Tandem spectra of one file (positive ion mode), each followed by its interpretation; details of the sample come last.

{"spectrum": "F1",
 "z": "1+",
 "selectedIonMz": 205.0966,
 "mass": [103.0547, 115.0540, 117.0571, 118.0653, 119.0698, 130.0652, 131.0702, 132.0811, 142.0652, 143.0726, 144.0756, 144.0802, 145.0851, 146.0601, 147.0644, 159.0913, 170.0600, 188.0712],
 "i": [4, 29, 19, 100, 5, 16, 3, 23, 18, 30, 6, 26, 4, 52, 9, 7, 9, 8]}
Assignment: Formula C11H12N2O2, ion [M+H]+. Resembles Tryptophan (NC(Cc1c[nH]c2ccccc12)C(=O)O) but not peak for peak; possibly an isomer. Class: Indoles and derivatives. Elutes at 120 s. Energy setting: 15.
Peak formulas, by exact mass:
  m/z 115.0540 C9H7+ loss of C2H6N2O2
  m/z 118.0653 C8H8N+ loss of C3H5NO2
  m/z 130.0652 C9H8N+ loss of C2H5NO2
  m/z 132.0811 C9H10N+ loss of C2H3NO2
  m/z 142.0652 C10H8N+ loss of CH5NO2
  m/z 144.0802 C10H10N+ loss of CH3NO2
  m/z 146.0601 C9H8NO+ loss of C2H5NO
  m/z 159.0913 C10H11N2+ loss of CH2O2
  m/z 170.0600 C11H8NO+ loss of H2O + NH3
  m/z 188.0712 C11H10NO2+ loss of NH3

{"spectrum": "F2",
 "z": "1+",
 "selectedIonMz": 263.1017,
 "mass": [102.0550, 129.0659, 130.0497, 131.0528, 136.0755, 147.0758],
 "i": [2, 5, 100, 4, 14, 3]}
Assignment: The ion is C13H15N2O4+. Likely class: Carboxylic acids and derivatives. Confidence 0.96. Elutes at 138 s. Energy setting: 15.
Peak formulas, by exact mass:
  m/z 129.0659 C5H9N2O2+ loss of C8H6O2
  m/z 130.0497 C5H8NO3+ loss of C8H7NO
  m/z 136.0755 C8H10NO+ loss of C5H5NO3

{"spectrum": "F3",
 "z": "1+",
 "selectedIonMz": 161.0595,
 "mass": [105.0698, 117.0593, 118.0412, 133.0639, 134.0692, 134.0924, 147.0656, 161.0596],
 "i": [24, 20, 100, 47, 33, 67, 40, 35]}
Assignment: The ion is C10H9O2+. Confidence 0.97. Elutes at 249 s. Energy setting: 15.
Ranked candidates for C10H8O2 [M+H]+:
  4-methyl-1-benzofuran-3-carbaldehyde, Cc1cccc2occ(C=O)c12, p=0.13
  Viburtinal, Cc1cocc2c(C=O)ccc1-2, p=0.05
  4-methoxy-1aH-indeno[1,2-b]oxirene, COc1ccc2c(c1)C=C1OC12, p=0.04
  not listed, p=0.78
Peak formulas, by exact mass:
  m/z 105.0698 C8H9+ loss of C2O2
  m/z 133.0639 C9H9O+ loss of CO
  m/z 161.0596 C10H9O2+ precursor

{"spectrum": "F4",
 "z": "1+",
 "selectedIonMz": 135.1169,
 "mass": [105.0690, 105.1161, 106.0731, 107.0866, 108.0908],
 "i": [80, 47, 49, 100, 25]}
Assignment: The ion is C10H15+. Confidence 0.98. Elutes at 266 s. Energy setting: 15.
Peak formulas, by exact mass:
  m/z 105.0690 C8H9+ loss of C2H6
  m/z 107.0866 C8H11+ loss of C2H4

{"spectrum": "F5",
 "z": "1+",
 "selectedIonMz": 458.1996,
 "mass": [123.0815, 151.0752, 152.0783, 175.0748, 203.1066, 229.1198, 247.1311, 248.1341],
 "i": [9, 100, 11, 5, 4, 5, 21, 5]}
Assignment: C21H32NO10+; most likely C21H28O10 as [M+NH4]+. No structure assigned. Likely class: Organooxygen compounds. Confidence 0.96. Elutes at 328 s. Energy setting: 15.
Ranked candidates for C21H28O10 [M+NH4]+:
  gamma-CEHC glucuronide, Cc1c(OC2OC(C(=O)O)C(O)C(O)C2O)cc2c(c1C)OC(C)(CCC(=O)O)CC2, p=0.45
  not listed, p=0.55
Peak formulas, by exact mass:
  m/z 123.0815 C8H11O+
  m/z 151.0752 C9H11O2+
  m/z 175.0748 C11H11O2+
  m/z 247.1311 C15H19O3+

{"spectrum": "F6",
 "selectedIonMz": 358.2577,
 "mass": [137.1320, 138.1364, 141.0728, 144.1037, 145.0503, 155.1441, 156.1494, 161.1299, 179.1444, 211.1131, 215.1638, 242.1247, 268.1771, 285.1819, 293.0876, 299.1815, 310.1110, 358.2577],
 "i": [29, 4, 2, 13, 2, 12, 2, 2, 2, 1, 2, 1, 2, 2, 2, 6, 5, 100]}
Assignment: No annotation. Elutes at 407 s. Energy setting: 15.

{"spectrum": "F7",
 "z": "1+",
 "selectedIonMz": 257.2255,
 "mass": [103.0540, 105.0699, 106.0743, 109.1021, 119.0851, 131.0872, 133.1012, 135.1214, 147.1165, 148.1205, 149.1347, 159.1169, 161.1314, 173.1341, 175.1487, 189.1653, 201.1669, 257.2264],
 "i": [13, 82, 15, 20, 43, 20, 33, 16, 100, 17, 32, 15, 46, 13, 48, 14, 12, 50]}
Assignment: The ion is C19H29+. Confidence 1.00. Elutes at 414 s. Energy setting: 15.
Peak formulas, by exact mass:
  m/z 103.0540 C8H7+ loss of C11H22
  m/z 105.0699 C8H9+ loss of C11H20
  m/z 109.1021 C8H13+ loss of C11H16
  m/z 119.0851 C9H11+ loss of C10H18
  m/z 133.1012 C10H13+ loss of C9H16
  m/z 147.1165 C11H15+ loss of C8H14
  m/z 159.1169 C12H15+ loss of C7H14
  m/z 161.1314 C12H17+ loss of C7H12
  m/z 173.1341 C13H17+ loss of C6H12
  m/z 175.1487 C13H19+ loss of C6H10
  m/z 189.1653 C14H21+ loss of C5H8
  m/z 257.2264 C19H29+ precursor

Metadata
Acquired on: Waters SYNAPT G2-S
